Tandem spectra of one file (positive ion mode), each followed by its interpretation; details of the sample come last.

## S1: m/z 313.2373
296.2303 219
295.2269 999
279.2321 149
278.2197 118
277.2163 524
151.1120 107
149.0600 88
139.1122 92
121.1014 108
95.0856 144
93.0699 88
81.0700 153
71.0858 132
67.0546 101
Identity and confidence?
Fragments: 295.2269 C18H31O3+, 277.2163 C18H29O2+, 95.0856 C7H11+, 81.0700 C6H9+. Likely formula C18H32O4 ([M+H]+, ion C18H33O4+). tR 5.1 min.

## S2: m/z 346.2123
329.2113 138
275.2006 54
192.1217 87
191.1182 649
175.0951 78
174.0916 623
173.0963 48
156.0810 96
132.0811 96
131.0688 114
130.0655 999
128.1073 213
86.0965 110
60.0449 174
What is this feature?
Fragment formulas: 191.1182 C11H15N2O+, 174.0916 C11H12NO+, 130.0655 C9H8N+, 128.1073 C7H14NO+. Likely formula C19H27N3O3 ([M+H]+, ion C19H28N3O3+). Class: Carboxylic acids and derivatives. tR 3.3 min.

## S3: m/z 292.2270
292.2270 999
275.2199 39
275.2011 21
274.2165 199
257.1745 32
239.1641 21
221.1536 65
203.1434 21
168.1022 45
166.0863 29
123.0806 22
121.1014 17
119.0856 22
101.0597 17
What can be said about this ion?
Fragment formulas: 274.2165 C18H28NO+, 221.1536 C14H21O2+. Likely formula C18H29NO2 ([M+H]+, ion C18H30NO2+). tR 3.5 min.
Candidates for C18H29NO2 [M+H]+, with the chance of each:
  0.06 2-dec-9-enyl-1-hydroxy-3,5,6-trimethylpyridin-4-one, C=CCCCCCCCCc1c(C)c(=O)c(C)c(C)n1O
  0.04 13-iminooctadec-9-en-17-ynoic acid, C#CCCCC(=N)CCC=CCCCCCCCC(=O)O
  0.03 3-dec-9-enyl-1-hydroxy-2,5,6-trimethylpyridin-4-one, C=CCCCCCCCCc1c(C)n(O)c(C)c(C)c1=O
  0.87 none of these

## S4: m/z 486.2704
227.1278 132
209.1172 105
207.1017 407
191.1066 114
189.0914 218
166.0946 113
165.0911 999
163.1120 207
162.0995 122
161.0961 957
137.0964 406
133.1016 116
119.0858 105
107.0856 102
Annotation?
Assigned ions: 207.1017 C12H15O3+, 165.0911 C10H13O2+, 161.0961 C11H13O+, 137.0964 C9H13O+. Likely formula C24H36O9 ([M+NH4]+, ion C24H40NO9+). tR 4.0 min.

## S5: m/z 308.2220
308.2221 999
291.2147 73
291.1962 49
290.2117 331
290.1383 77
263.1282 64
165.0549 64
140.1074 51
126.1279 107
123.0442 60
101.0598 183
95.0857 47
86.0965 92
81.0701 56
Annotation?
Main product ions: 290.2117 C18H28NO2+, 126.1279 C8H16N+, 101.0598 C5H9O2+, 86.0965 C5H12N+. Ion formula C18H30NO3+; adduct and structure open. tR 3.5 min.

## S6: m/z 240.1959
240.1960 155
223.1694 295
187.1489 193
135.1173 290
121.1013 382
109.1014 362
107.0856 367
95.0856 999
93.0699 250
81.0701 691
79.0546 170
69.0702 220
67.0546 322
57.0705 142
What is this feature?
Main product ions: 121.1013 C9H13+, 109.1014 C8H13+, 107.0856 C8H11+, 95.0856 C7H11+, 81.0701 C6H9+, 67.0546 C5H7+. Ion formula C14H26NO2+; adduct and structure open. tR 4.4 min.

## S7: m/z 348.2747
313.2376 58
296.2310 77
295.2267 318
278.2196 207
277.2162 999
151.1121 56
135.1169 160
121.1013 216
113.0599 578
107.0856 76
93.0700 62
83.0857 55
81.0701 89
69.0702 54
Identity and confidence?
Fragment formulas: 295.2267 C18H31O3+, 277.2162 C18H29O2+, 121.1013 C9H13+, 113.0599 C6H9O2+. Likely formula C18H34O5 ([M+NH4]+, ion C18H38NO5+). tR 4.4 min.

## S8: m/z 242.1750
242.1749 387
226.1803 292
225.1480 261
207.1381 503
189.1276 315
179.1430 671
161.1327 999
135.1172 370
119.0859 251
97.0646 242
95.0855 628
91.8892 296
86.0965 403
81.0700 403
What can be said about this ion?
Fragments: 179.1430 C12H19O+, 161.1327 C12H17+. Ion formula C13H24NO3+; adduct and structure open. tR 3.5 min.

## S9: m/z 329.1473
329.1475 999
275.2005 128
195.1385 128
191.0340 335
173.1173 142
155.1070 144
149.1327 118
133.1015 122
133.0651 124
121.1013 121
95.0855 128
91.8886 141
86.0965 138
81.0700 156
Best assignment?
Ion formula C16H22N2NaO4+; adduct and structure open. Another ion of the same compound would help confirm this. tR 3.2 min.

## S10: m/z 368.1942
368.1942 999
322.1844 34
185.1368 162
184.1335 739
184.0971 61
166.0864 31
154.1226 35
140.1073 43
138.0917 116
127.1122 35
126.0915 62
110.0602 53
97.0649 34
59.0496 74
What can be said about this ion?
Likely formula C19H27N3O3 ([M+Na]+, ion C19H27N3NaO3+). Class: Carboxylic acids and derivatives. Another ion of the same compound would help confirm this. tR 3.3 min.

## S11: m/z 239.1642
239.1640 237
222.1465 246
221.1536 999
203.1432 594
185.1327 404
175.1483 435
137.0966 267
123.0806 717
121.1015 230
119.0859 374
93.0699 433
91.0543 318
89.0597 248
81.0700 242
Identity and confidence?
Fragments: 221.1536 C14H21O2+, 203.1432 C14H19O+, 175.1483 C13H19+, 123.0806 C8H11O+. Ion formula C14H23O3+; adduct and structure open. tR 3.5 min.

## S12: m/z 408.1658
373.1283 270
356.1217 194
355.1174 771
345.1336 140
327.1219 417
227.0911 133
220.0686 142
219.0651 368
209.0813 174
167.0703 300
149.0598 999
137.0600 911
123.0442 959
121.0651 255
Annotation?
Fragment formulas: 149.0598 C9H9O2+, 123.0442 C7H7O2+. Likely formula C20H22O8 ([M+NH4]+, ion C20H26NO8+). tR 3.2 min.

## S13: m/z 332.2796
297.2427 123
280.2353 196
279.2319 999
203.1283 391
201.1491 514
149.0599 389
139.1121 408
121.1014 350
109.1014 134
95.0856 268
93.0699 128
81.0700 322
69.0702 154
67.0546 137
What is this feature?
Peaks explained: 279.2319 C18H31O2+, 201.1491 C11H21O3+, 139.1121 C9H15O+. Likely formula C18H34O4 ([M+NH4]+, ion C18H38NO4+). tR 5.1 min.
Candidates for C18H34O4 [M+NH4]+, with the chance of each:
  0.05 CCCCCCC(O)CC(=O)CCCCCCCCC(=O)O (in silico)
  0.03 8-hydroxy-8-(3-octyloxiran-2-yl)octanoic acid, CCCCCCCCC1OC1C(O)CCCCCCC(=O)O
  0.92 none of these

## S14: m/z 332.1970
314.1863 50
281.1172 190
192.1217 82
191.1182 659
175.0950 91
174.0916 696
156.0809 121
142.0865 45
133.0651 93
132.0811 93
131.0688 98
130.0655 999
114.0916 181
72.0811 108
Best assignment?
Fragment formulas: 174.0916 C11H12NO+, 130.0655 C9H8N+. Likely formula C18H25N3O3 ([M+H]+, ion C18H26N3O3+). tR 3.1 min.
Candidates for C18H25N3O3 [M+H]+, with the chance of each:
  0.19 CC(=O)NC(C(=O)NC(CO)Cc1c[nH]c2ccccc12)C(C)C (in silico)
  0.81 none of these

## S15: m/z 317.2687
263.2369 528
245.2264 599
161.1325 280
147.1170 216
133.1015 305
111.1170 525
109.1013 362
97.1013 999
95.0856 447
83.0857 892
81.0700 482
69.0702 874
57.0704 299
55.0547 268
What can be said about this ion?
Fragment formulas: 111.1170 C8H15+, 97.1013 C7H13+, 95.0856 C7H11+, 83.0857 C6H11+, 81.0700 C6H9+, 69.0702 C5H9+. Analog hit: Methyl 12-hydroxyoctadecanoate | CCCCCCC(O)CCCCCCCCCCC(=O)OC | [M+H]+ | delta +1.9793 | +O -CH2. Formula C18H36O4, [M+H]+. The scaffold is a hypothesis. tR 4.6 min.

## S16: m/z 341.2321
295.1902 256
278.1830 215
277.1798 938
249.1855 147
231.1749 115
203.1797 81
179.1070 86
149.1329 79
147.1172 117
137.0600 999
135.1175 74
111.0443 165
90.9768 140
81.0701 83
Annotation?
Main product ions: 295.1902 C17H27O4+, 277.1798 C17H25O3+, 249.1855 C16H25O2+, 147.1172 C11H15+, 137.0600 C8H9O2+, 111.0443 C6H7O2+. Likely formula C19H32O5 ([M+H]+, ion C19H33O5+). tR 5.3 min.
Candidates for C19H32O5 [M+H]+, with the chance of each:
  0.26 COC(=O)CCCCCCCCCCC1(OC)OC(=O)C(C)=C1C
  0.03 CCOC(=O)CCCCCCCCCCC1(O)OC(=O)C(C)=C1C (in silico)
  0.71 none of these

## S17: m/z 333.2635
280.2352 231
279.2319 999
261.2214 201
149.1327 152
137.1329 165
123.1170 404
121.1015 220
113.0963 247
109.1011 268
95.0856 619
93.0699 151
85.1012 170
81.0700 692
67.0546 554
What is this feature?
Fragments: 279.2319 C18H31O2+, 81.0700 C6H9+. Likely formula C18H36O5 ([M+H]+, ion C18H37O5+). Class: Fatty Acyls. tR 3.9 min.
Candidates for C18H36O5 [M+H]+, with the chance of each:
  0.05 CCCCCC(O)C(O)CC(O)CCCCCCCCC(=O)O (in silico)
  0.04 9,10,13-trihydroxystearic acid, CCCCCC(O)CCC(O)C(O)CCCCCCCC(=O)O
  0.03 9,12,13-trihydroxyoctadecanoic acid, CCCCCC(O)C(O)CCC(O)CCCCCCCC(=O)O (in silico)
  0.88 none of these

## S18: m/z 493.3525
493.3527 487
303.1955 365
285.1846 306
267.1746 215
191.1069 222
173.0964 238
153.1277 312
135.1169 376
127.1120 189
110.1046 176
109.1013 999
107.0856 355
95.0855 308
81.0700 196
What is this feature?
Main product ions: 135.1169 C10H15+, 109.1013 C8H13+. Ion formula C29H49O6+; adduct and structure open. Class: Steroids and steroid derivatives. tR 3.6 min.

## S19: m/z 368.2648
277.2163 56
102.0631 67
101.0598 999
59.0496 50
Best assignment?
Fragment formulas: 101.0598 C5H9O2+, 59.0496 C3H7O+. Likely formula C17H34O7 ([M+NH4]+, ion C17H38NO7+). tR 3.7 min.
Candidates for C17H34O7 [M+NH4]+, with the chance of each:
  0.08 CC(=O)OCC(C)OCC(C)OCC(C)OCC(C)OCC(C)O (in silico)
  0.05 CC(=O)OCCCOCCCOCCCOCCCOCCCO (in silico)
  0.03 CC(=O)OC(C)COC(C)COC(C)COC(C)COC(C)CO (in silico)
  0.84 none of these

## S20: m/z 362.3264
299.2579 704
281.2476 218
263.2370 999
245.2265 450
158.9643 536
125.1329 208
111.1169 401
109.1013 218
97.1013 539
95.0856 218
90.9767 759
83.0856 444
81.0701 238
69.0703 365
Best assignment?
Assigned ions: 299.2579 C18H35O3+, 263.2370 C18H31O+, 245.2265 C18H29+, 111.1169 C8H15+, 97.1013 C7H13+, 83.0856 C6H11+. Likely formula C20H40O4 ([M+NH4]+, ion C20H44NO4+). tR 4.7 min.

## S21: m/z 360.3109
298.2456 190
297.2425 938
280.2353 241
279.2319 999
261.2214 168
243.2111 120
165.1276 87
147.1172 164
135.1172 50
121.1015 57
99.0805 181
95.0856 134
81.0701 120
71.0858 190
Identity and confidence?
Assigned ions: 297.2425 C18H33O3+, 279.2319 C18H31O2+, 261.2214 C18H29O+, 147.1172 C11H15+, 99.0805 C6H11O+, 71.0858 C5H11+. Likely formula C20H38O4 ([M+NH4]+, ion C20H42NO4+). Class: Fatty Acyls. tR 4.9 min.

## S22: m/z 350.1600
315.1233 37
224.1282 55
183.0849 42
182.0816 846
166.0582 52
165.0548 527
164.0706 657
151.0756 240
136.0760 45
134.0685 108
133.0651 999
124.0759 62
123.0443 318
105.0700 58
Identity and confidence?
Peaks explained: 182.0816 C9H12NO3+, 133.0651 C9H9O+. Ion formula C18H24NO6+; adduct and structure open. tR 3.3 min.

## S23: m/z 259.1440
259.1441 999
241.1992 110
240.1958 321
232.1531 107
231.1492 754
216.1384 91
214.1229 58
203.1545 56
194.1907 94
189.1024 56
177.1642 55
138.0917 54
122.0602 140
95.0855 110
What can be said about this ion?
Peaks explained: 231.1492 C14H19N2O+, 122.0602 C7H8NO+, 95.0855 C7H11+. Ion formula C15H19N2O2+; adduct and structure open. tR 4.1 min.

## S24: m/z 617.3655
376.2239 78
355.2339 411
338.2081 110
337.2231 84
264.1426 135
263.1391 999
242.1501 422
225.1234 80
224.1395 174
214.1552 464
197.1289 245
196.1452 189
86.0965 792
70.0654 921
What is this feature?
Peaks explained: 263.1391 C14H19N2O3+, 70.0654 C4H8N+. Likely formula C31H48N6O7 ([M+H]+, ion C31H49N6O7+). Class: Polypeptides. tR 3.3 min.

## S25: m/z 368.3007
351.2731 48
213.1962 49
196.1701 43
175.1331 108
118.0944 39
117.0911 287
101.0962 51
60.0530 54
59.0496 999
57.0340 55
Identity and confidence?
Assigned ions: 117.0911 C6H13O2+, 59.0496 C3H7O+. Likely formula C18H38O6 ([M+NH4]+, ion C18H42NO6+). Class: Organooxygen compounds. tR 4.3 min.
Candidates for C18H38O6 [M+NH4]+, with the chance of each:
  0.19 CCCOC(C)COC(C)COC(C)COC(C)COC(C)CO
  0.14 CC(O)COC(C)COC(C)COC(C)COC(C)COC(C)C (in silico)
  0.06 CC(C)OC(C)COC(C)COC(C)COC(C)COC(C)CO
  0.06 CCCOCC(C)OCC(C)OCC(C)OCC(C)OCC(C)O
  0.55 none of these

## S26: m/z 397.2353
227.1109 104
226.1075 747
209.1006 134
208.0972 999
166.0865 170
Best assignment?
No annotation. tR 3.7 min.

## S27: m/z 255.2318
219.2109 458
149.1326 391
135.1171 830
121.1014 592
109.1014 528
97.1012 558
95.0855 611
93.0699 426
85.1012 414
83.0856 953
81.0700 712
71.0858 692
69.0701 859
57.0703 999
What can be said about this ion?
Fragment formulas: 135.1171 C10H15+, 83.0856 C6H11+, 81.0700 C6H9+, 71.0858 C5H11+, 69.0701 C5H9+, 57.0703 C4H9+. Ion formula C16H31O2+; adduct and structure open. Class: Fatty Acyls. tR 5.3 min.

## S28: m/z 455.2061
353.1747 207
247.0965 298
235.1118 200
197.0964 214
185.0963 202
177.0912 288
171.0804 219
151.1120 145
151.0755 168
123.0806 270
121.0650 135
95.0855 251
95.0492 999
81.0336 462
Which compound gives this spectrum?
Main product ions: 247.0965 C14H15O4+, 177.0912 C11H13O2+, 95.0492 C6H7O+, 81.0336 C5H5O+. Ion formula C26H31O7+; adduct and structure open. tR 4.0 min.
Candidates, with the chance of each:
  0.05 C=C1C(C2C=CC(=O)OC(C)(C)C2CC(=O)OC)CCC2(C)C(c3ccoc3)OC(=O)CC12O as [M+H-H2O]+
  0.05 CC1(C)C(=O)C=C2OC3(C)C45CC(=O)OC(c6ccoc6)C4(C)CCC35C2(C)C1CC(=O)O as [M+H]+ (in silico)
  0.03 COC(=O)C(O)C1C(C)(C)OC(=O)CC2OC34CC(=O)OC(c5ccoc5)C3(C)CCC(C4)C21C as [M+H-2H2O]+
  0.87 none of these

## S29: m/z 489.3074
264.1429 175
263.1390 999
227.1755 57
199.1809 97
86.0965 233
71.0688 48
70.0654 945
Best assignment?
Fragments: 263.1390 C14H19N2O3+, 199.1809 C11H23N2O+, 86.0965 C5H12N+, 70.0654 C4H8N+. Ion formula C26H41N4O5+; adduct and structure open. tR 3.2 min.

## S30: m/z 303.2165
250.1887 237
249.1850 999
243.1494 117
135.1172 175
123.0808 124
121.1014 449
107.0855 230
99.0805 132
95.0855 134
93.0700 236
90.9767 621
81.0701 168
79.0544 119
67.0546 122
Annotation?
Fragment formulas: 249.1850 C16H25O2+, 121.1014 C9H13+. Likely formula C16H30O5 ([M+H]+, ion C16H31O5+). Class: Fatty Acyls. tR 4.0 min.

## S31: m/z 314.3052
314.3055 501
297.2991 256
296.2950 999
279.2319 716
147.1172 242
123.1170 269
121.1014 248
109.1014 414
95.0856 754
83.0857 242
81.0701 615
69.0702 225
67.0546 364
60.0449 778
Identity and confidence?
Fragments: 296.2950 C19H38NO+, 60.0449 C2H6NO+. Likely formula C19H39NO2 ([M+H]+, ion C19H40NO2+). tR 4.9 min.

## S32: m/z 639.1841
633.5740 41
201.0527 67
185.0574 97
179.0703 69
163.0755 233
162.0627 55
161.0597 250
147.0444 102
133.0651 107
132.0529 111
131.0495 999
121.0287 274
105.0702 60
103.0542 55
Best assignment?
Assigned ions: 163.0755 C10H11O2+, 161.0597 C10H9O2+, 131.0495 C9H7O+, 121.0287 C7H5O2+. Likely formula C34H32O11 ([M+Na]+, ion C34H32NaO11+). Class: Furanoid lignans. tR 4.4 min.
Candidates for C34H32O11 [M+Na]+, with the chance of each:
  0.16 COc1cc(C(O)C(COC(=O)c2ccc(O)cc2)Oc2ccc(C=CCOC(=O)c3ccc(O)cc3)cc2OC)ccc1O (in silico)
  0.08 COc1ccc(C(O)C(COC(=O)c2ccc(O)cc2)Oc2ccc(C=CCOC(=O)c3ccc(O)cc3)cc2OC)cc1O (in silico)
  0.76 none of these

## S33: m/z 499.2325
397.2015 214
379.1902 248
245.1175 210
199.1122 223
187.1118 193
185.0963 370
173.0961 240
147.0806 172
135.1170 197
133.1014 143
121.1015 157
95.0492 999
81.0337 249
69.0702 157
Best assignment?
Fragments: 185.0963 C13H13O+, 95.0492 C6H7O+. Ion formula C28H35O8+; adduct and structure open. tR 4.2 min.
